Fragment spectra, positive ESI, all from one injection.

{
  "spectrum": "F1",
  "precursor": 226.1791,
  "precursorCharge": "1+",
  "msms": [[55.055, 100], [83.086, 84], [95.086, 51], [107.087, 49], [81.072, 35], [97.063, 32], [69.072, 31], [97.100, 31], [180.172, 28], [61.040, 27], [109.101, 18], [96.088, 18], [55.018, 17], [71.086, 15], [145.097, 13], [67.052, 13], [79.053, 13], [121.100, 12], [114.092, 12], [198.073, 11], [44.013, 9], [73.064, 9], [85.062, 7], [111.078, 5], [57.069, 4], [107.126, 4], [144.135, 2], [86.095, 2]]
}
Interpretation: Ion formula C13H24NO2+; adduct and structure open.
Peak assignments: 44.013 CH2NO+; 55.018 C3H3O+; 55.055 C4H7+; 57.069 C4H9+; 71.086 C5H11+; 73.064 C4H9O+; 79.053 C6H7+; 83.086 C6H11+; 95.086 C7H11+; 97.100 C7H13+; 107.087 C8H11+; 109.101 C8H13+; 114.092 C6H12NO+; 121.100 C9H13+

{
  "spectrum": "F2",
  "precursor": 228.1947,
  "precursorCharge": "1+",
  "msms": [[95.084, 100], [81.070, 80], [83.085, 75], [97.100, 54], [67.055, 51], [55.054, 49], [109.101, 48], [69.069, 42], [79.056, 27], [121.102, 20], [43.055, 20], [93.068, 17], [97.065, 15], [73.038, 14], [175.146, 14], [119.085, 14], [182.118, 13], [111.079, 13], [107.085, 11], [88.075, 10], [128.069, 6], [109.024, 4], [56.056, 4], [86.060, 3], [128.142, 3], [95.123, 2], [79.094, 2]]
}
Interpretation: Ion formula C13H26NO2+; adduct and structure open.
Peak assignments: 43.055 C3H7+; 55.054 C4H7+; 67.055 C5H7+; 69.069 C5H9+; 81.070 C6H9+; 83.085 C6H11+; 88.075 C4H10NO+; 95.084 C7H11+; 97.065 C6H9O+; 97.100 C7H13+; 107.085 C8H11+; 109.101 C8H13+; 111.079 C7H11O+; 119.085 C9H11+; 121.102 C9H13+; 175.146 C13H19+ (loss of 2 H2O + NH3)

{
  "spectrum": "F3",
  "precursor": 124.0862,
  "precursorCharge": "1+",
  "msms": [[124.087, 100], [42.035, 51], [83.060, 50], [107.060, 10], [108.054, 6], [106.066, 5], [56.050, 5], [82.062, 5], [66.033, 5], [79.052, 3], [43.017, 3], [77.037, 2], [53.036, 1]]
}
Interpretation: Ion formula C6H10N3+; adduct and structure open.
Peak assignments: 42.035 C2H4N+ (loss of C4H6N2); 56.050 C3H6N+ (loss of C3H4N2); 66.033 C4H4N+ (loss of C2H6N2); 83.060 C4H7N2+ (loss of C2H3N); 107.060 C6H7N2+ (loss of NH3); 108.054 C5H6N3+ (loss of CH4); 124.087 C6H10N3+ (precursor)

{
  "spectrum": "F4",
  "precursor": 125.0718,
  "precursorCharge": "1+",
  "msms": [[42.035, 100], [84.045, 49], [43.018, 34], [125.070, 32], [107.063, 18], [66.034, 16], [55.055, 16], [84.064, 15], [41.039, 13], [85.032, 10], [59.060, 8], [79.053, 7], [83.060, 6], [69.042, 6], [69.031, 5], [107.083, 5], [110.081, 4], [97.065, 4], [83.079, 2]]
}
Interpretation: Ion formula C6H9N2O+; adduct and structure open.
Peak assignments: 41.039 C3H5+ (loss of C3H4N2O); 42.035 C2H4N+ (loss of C4H5NO); 43.018 C2H3O+ (loss of C4H6N2); 55.055 C4H7+ (loss of C2H2N2O); 59.060 C2H7N2+ (loss of C4H2O); 66.034 C4H4N+ (loss of C2H5NO); 83.060 C4H7N2+ (loss of C2H2O); 84.045 C4H6NO+ (loss of C2H3N); 125.070 C6H9N2O+ (precursor)

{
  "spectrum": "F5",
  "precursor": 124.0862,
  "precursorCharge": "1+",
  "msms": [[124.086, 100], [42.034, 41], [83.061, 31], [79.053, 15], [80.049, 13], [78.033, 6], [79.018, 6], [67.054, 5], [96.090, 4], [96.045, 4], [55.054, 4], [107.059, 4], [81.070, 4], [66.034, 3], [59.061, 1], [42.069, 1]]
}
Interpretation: Ion formula C6H10N3+; adduct and structure open.
Peak assignments: 42.034 C2H4N+ (loss of C4H6N2); 55.054 C4H7+ (loss of C2H3N3); 66.034 C4H4N+ (loss of C2H6N2); 67.054 C5H7+ (loss of CH3N3); 78.033 C5H4N+ (loss of CH6N2); 80.049 C5H6N+ (loss of CH4N2); 83.061 C4H7N2+ (loss of C2H3N); 107.059 C6H7N2+ (loss of NH3); 124.086 C6H10N3+ (precursor)

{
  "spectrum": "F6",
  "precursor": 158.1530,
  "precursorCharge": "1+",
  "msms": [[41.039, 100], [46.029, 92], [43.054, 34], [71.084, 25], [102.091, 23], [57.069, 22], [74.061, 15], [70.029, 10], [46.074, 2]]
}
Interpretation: Likely formula C9H19NO ([M+H]+, ion C9H20NO+).
Peak assignments: 41.039 C3H5+; 43.054 C3H7+; 46.029 CH4NO+; 57.069 C4H9+; 71.084 C5H11+ (loss of C4H9NO); 74.061 C3H8NO+ (loss of C6H12); 102.091 C5H12NO+ (loss of C4H8)

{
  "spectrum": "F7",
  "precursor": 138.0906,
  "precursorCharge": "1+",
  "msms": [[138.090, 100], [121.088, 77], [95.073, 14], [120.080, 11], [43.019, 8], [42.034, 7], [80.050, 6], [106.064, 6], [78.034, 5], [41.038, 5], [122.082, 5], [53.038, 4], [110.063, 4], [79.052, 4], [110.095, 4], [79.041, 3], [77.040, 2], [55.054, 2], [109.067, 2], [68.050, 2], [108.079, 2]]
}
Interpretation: Likely formula C8H11NO ([M+H]+, ion C8H12NO+).
Peak assignments: 41.038 C3H5+ (loss of C5H7NO); 42.034 C2H4N+ (loss of C6H8O); 43.019 C2H3O+ (loss of C6H9N); 53.038 C4H5+ (loss of C4H7NO); 78.034 C5H4N+ (loss of C3H8O); 80.050 C5H6N+ (loss of C3H6O); 106.064 C7H8N+ (loss of CH4O); 110.095 C7H12N+ (loss of CO); 120.080 C8H10N+ (loss of H2O); 138.090 C8H12NO+ (precursor)
Chance of each structure: 2,4,6-Trimethylpyridine 1-oxide, Cc1cc(C)[n+]([O-])c(C)c1 as [M+H]+ (25%); 1-hydroxy-2,4,5-trimethylpyridin-1-ium, Cc1cc(C)[n+](O)cc1C as [M]+ (13%); 1-hydroxy-2,3,6-trimethylpyridin-1-ium, Cc1ccc(C)[n+](O)c1C as [M]+ (9%); 1-hydroxy-2,3,4-trimethylpyridin-1-ium, Cc1cc[n+](O)c(C)c1C as [M]+ (7%); 2,3,5-trimethyl-1-oxidopyridin-1-ium, Cc1cc(C)c(C)[n+]([O-])c1 as [M+H]+ (4%); other (42%)

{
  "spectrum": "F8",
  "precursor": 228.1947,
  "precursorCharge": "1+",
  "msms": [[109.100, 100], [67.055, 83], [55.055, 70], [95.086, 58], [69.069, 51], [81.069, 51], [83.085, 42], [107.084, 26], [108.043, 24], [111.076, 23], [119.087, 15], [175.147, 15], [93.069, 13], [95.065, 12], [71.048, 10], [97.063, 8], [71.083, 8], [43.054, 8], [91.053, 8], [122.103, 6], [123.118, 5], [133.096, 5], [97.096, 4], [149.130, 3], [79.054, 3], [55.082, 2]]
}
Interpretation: Ion formula C13H26NO2+; adduct and structure open.
Peak assignments: 43.054 C3H7+; 55.055 C4H7+; 67.055 C5H7+; 69.069 C5H9+; 71.048 C4H7O+; 81.069 C6H9+; 83.085 C6H11+; 91.053 C7H7+; 93.069 C7H9+; 95.086 C7H11+; 107.084 C8H11+; 109.100 C8H13+; 119.087 C9H11+; 123.118 C9H15+; 175.147 C13H19+ (loss of 2 H2O + NH3)

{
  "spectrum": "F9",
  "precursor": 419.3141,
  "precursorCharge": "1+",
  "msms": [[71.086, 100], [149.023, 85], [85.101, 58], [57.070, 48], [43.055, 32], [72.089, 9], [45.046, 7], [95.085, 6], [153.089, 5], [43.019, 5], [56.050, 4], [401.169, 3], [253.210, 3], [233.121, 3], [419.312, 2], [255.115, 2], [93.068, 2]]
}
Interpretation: C26H42O4, seen as [M+H]+. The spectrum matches Bis(3,5,5-trimethylhexyl) phthalate, CC(CCOC(=O)c1ccccc1C(=O)OCCC(C)CC(C)(C)C)CC(C)(C)C (MSI level 2). No standard was run, so an isomer is possible. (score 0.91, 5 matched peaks).
Peak assignments: 43.055 C3H7+; 57.070 C4H9+; 71.086 C5H11+; 85.101 C6H13+; 149.023 C8H5O3+; 419.312 C26H43O4+ (precursor)

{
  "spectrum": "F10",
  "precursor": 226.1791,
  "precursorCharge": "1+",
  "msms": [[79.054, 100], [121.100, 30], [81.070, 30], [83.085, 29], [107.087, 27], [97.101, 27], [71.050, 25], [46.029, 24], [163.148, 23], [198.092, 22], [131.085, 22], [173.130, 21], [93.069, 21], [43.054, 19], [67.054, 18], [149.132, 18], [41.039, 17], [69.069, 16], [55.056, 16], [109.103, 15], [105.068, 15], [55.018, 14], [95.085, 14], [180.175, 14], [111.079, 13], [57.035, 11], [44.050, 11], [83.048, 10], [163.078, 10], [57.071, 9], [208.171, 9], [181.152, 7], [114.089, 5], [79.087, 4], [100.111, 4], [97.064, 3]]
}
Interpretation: Likely formula C13H23NO2 ([M+H]+, ion C13H24NO2+).
Peak assignments: 41.039 C3H5+; 43.054 C3H7+; 44.050 C2H6N+; 46.029 CH4NO+; 55.018 C3H3O+; 57.071 C4H9+; 67.054 C5H7+; 69.069 C5H9+; 71.050 C4H7O+; 79.054 C6H7+; 81.070 C6H9+; 83.048 C5H7O+; 83.085 C6H11+; 93.069 C7H9+; 95.085 C7H11+; 97.101 C7H13+; 100.111 C6H14N+; 111.079 C7H11O+; 121.100 C9H13+; 131.085 C10H11+ (loss of C3H13NO2); 149.132 C11H17+ (loss of C2H7NO2); 163.148 C12H19+ (loss of CH5NO2); 180.175 C12H22N+ (loss of CH2O2); 208.171 C13H22NO+ (loss of H2O)
Chance of each structure for C13H23NO2 [M+H]+: azacyclotetradecane-2,14-dione, O=C1CCCCCCCCCCCC(=O)N1 (44%); other (56%)

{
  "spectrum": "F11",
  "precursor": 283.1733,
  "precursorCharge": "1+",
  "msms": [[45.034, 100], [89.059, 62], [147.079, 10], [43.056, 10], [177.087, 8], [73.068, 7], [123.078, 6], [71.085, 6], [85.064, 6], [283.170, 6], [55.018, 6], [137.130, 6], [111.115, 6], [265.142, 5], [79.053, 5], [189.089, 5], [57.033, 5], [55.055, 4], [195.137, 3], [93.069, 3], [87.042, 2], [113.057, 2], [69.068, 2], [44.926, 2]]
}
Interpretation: Best structure, with high confidence: Hexaethylene glycol, OCCOCCOCCOCCOCCOCCO (C12H26O7, [M+H]+). Likely class: Organooxygen compounds.
Peak assignments: 45.034 C2H5O+; 55.018 C3H3O+; 57.033 C3H5O+; 71.085 C5H11+; 79.053 C6H7+; 85.064 C5H9O+; 89.059 C4H9O2+ from *CCOCCO; 147.079 C10H11O+
Chance of each structure for C12H26O7 [M+H]+: Hexaethylene glycol, OCCOCCOCCOCCOCCOCCO (91%); other (9%)

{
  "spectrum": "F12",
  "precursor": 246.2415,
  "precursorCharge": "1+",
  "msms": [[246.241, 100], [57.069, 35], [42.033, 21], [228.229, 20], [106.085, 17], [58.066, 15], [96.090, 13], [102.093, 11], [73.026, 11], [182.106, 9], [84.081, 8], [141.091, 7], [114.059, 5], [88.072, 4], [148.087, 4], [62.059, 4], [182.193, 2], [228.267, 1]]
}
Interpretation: Likely formula C14H31NO2 ([M+H]+, ion C14H32NO2+).
Peak assignments: 42.033 C2H4N+; 57.069 C4H9+; 58.066 C3H8N+; 62.059 C2H8NO+; 84.081 C5H10N+; 106.085 C4H12NO2+; 246.241 C14H32NO2+ (precursor)
Chance of each structure: 2-[decyl(2-hydroxyethyl)amino]ethanol, CCCCCCCCCCN(CCO)CCO as [M+H]+ (34%); Myristic acid, CCCCCCCCCCCCCC(=O)O as [M+NH4]+ (7%); other (59%)

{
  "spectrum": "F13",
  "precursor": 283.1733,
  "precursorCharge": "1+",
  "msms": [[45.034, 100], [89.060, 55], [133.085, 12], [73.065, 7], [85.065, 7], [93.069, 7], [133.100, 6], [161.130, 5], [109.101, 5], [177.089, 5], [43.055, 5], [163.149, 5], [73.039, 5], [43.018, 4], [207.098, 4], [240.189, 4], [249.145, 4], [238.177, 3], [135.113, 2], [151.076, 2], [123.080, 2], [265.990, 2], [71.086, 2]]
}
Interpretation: Best structure, with high confidence: Hexaethylene glycol, OCCOCCOCCOCCOCCOCCO (C12H26O7, [M+H]+). Likely class: Organooxygen compounds.
Peak assignments: 43.018 C2H3O+; 43.055 C3H7+; 45.034 C2H5O+; 73.065 C4H9O+; 85.065 C5H9O+; 89.060 C4H9O2+ from *CCOCCO; 93.069 C7H9+; 109.101 C8H13+; 133.085 C6H13O3+ from *CCOCCOCCO; 133.100 C10H13+
Chance of each structure for C12H26O7 [M+H]+: Hexaethylene glycol, OCCOCCOCCOCCOCCOCCO (92%); other (8%)

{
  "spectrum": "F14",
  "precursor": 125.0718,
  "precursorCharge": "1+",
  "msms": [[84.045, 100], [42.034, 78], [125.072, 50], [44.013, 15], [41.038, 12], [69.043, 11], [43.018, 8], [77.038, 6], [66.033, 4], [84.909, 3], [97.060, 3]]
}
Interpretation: Ion formula C6H9N2O+; adduct and structure open.
Peak assignments: 41.038 C3H5+ (loss of C3H4N2O); 42.034 C2H4N+ (loss of C4H5NO); 43.018 C2H3O+ (loss of C4H6N2); 44.013 CH2NO+ (loss of C5H7N); 69.043 C3H5N2+ (loss of C3H4O); 84.045 C4H6NO+ (loss of C2H3N); 125.072 C6H9N2O+ (precursor)

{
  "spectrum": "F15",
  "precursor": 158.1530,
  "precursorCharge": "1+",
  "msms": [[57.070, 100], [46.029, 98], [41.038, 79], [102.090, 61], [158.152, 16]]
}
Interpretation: Likely formula C9H19NO ([M+H]+, ion C9H20NO+).
Peak assignments: 41.038 C3H5+; 46.029 CH4NO+; 57.070 C4H9+; 102.090 C5H12NO+ (loss of C4H8)

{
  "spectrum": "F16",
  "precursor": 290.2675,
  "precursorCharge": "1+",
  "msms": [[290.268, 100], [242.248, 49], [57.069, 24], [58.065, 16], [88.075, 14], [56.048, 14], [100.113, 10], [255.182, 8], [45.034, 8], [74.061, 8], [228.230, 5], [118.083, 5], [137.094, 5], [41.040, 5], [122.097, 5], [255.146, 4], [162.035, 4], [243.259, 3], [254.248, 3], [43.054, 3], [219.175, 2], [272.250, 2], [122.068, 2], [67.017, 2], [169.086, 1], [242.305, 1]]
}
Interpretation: Ion formula C16H36NO3+; adduct and structure open.
Peak assignments: 41.040 C3H5+; 43.054 C3H7+; 45.034 C2H5O+; 57.069 C4H9+; 58.065 C3H8N+; 67.017 C4H3O+; 74.061 C3H8NO+; 88.075 C4H10NO+; 100.113 C6H14N+; 122.097 C8H12N+; 228.230 C14H30NO+ (loss of C2H6O2); 242.248 C15H32NO+ (loss of CH4O2); 254.248 C16H32NO+ (loss of 2 H2O); 290.268 C16H36NO3+ (precursor)
Chance of each structure for C16H35NO3 [M+H]+: N,N-bis(2-hydroxyethyl)dodecan-1-amine oxide, CCCCCCCCCCCC[N+]([O-])(CCO)CCO (52%); other (48%)

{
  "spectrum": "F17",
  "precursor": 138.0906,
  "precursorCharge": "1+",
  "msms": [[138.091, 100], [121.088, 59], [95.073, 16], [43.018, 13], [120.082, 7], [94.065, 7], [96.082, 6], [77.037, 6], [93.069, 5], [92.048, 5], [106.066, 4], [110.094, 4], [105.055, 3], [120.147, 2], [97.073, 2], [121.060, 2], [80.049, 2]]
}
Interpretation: Likely formula C8H11NO ([M+H]+, ion C8H12NO+).
Peak assignments: 43.018 C2H3O+ (loss of C6H9N); 77.037 C6H5+ (loss of C2H7NO); 92.048 C6H6N+ (loss of C2H6O); 93.069 C7H9+ (loss of CH3NO); 94.065 C6H8N+ (loss of C2H4O); 96.082 C6H10N+ (loss of C2H2O); 106.066 C7H8N+ (loss of CH4O); 120.082 C8H10N+ (loss of H2O); 138.091 C8H12NO+ (precursor)
Chance of each structure: 2,4,6-Trimethylpyridine 1-oxide, Cc1cc(C)[n+]([O-])c(C)c1 as [M+H]+ (25%); 1-hydroxy-2,4,5-trimethylpyridin-1-ium, Cc1cc(C)[n+](O)cc1C as [M]+ (13%); 1-hydroxy-2,3,6-trimethylpyridin-1-ium, Cc1ccc(C)[n+](O)c1C as [M]+ (9%); 1-hydroxy-2,3,4-trimethylpyridin-1-ium, Cc1cc[n+](O)c(C)c1C as [M]+ (7%); 2,3,5-trimethyl-1-oxidopyridin-1-ium, Cc1cc(C)c(C)[n+]([O-])c1 as [M+H]+ (4%); other (42%)

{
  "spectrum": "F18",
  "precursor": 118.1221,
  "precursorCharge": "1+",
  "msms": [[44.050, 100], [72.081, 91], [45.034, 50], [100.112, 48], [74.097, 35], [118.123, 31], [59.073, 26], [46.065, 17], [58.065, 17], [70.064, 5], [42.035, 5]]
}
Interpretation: C6H15NO, seen as [M+H]+. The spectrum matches N,N-Diethylethanolamine, CCN(CC)CCO (MSI level 2). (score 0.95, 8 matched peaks).
Peak assignments: 44.050 C2H6N+ (loss of C4H10O); 45.034 C2H5O+ (loss of C4H11N); 46.065 C2H8N+ (loss of C4H8O); 58.065 C3H8N+ (loss of C3H8O); 70.064 C4H8N+ (loss of C2H8O); 72.081 C4H10N+ (loss of C2H6O); 74.097 C4H12N+ (loss of C2H4O); 100.112 C6H14N+ (loss of H2O); 118.123 C6H16NO+ (precursor)

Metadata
Organism or sample type: Homo sapiens
Acquired on: 6545 Q-TOF LC/MS
Title: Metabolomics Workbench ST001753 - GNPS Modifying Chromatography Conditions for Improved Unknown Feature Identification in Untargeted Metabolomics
